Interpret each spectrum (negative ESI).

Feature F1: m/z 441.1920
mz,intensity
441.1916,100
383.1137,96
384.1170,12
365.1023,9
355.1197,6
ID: Peaks explained: 383.1137 C21H19O7-, 355.1197 C20H19O6-. C25H29O7-; most likely C25H30O7 as [M-H]-. No structure assigned. Energy setting: 27.5.
Structure candidates for C25H30O7 [M-H]-, most likely first: CCCC(=O)c1c(O)cc2c(c1O)C1C3=C(OC1(C(C)C)O2)C(C)(C)C(=O)C(C)(C)C3=O (0.12) | CC(C)C(=O)c1c(O)cc(O)c2c1OC1(C(C)C)OC3=C(C(=O)C(C)(C)C(=O)C3(C)C)C21 (in silico) (0.11) | CCCC(=O)c1c(O)cc(O)c2c1OC1(C(C)C)OC3=C(C(=O)C(C)(C)C(=O)C3(C)C)C21 (0.08) | not listed (0.69)

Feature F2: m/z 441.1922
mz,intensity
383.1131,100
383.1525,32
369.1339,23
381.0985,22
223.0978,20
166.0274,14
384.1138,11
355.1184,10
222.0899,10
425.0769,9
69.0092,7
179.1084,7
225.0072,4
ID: Peaks explained: 383.1131 C21H19O7-, 369.1339 C21H21O6-, 223.0978 C12H15O4-. Composition C25H29O7-; not identified further. Energy setting: 27.5.

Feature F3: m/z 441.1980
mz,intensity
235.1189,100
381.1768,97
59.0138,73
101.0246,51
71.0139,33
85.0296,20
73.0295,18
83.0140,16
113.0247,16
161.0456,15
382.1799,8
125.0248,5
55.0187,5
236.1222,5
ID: Main product ions: 381.1768 C16H29O10-, 235.1189 C10H19O6-, 101.0246 C4H5O3-, 59.0138 C2H3O2-. Composition C18H33O12-; not identified further. Energy setting: 27.5.

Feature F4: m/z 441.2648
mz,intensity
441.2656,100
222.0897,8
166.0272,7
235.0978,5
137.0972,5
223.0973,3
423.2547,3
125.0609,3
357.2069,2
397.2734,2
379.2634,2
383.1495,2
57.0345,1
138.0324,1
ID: Peaks explained: 235.0978 C13H15O4-, 137.0972 C9H13O-. Composition C27H37O5-; not identified further. Energy setting: 27.5.

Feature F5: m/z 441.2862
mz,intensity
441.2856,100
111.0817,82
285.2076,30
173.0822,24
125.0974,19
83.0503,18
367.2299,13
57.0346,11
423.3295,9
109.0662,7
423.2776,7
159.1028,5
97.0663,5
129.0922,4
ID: C24H41O7-; most likely C24H42O7 as [M-H]-. No structure assigned. Energy setting: 27.5.

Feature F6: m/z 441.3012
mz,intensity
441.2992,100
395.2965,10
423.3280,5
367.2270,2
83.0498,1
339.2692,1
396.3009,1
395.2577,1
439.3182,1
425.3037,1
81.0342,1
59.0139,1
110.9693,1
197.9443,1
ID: Fragment formulas: 395.2965 C27H39O2-, 367.2270 C24H31O3-, 339.2692 C24H35O-, 83.0498 C5H7O-, 81.0342 C5H5O-, 59.0139 C2H3O2-. Composition C28H41O4-; not identified further. Energy setting: 27.5.

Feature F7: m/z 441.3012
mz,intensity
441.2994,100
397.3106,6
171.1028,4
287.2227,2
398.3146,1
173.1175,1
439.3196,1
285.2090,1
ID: Composition C28H41O4-; not identified further. Energy setting: 27.5.

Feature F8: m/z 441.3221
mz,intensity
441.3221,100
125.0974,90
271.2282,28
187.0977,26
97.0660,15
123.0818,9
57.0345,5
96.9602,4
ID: Fragment formulas: 271.2282 C16H31O3-, 187.0977 C9H15O4-, 125.0974 C8H13O-, 123.0818 C8H11O-, 97.0660 C6H9O-, 57.0345 C3H5O-. C25H45O6-; most likely C25H46O6 as [M-H]-. No structure assigned. Class: Fatty Acyls. Energy setting: 27.5.
Structure candidates for C25H46O6 [M-H]-, most likely first: O=C(O)CCCCCCCCCCCCCCCOC(=O)CCCCCCCC(=O)O (in silico) (0.17) | not listed (0.83)

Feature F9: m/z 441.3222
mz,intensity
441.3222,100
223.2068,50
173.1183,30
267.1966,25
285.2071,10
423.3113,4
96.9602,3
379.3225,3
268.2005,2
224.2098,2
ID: Assigned ions: 285.2071 C16H29O4-, 267.1966 C16H27O3-, 223.2068 C15H27O-, 173.1183 C9H17O3-. Composition C25H45O6-; not identified further. Energy setting: 27.5.

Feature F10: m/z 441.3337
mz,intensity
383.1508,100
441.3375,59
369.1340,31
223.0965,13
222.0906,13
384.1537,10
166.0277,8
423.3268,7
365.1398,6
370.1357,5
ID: No confident match or formula. Energy setting: 27.5.

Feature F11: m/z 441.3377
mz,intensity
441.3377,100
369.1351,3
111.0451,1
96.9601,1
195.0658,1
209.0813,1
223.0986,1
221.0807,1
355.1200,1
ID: Unassigned. Energy setting: 27.5.

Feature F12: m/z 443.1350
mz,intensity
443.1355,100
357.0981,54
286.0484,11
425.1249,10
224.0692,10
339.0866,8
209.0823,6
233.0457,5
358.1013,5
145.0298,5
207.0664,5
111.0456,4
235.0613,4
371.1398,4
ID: Fragment formulas: 425.1249 C23H21O8-, 357.0981 C19H17O7-, 233.0457 C12H9O5-, 209.0823 C11H13O4-, 207.0664 C11H11O4-, 145.0298 C9H5O2-. C23H23O9-; most likely C23H24O9 as [M-H]-. No structure assigned. Energy setting: 27.5.

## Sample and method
Organism listed for the study: Callistemon rigidus
MS platform: Q Exactive
Data set: Reference metabolome of Callistemon rigidus, several tissues, redundant spectra removed
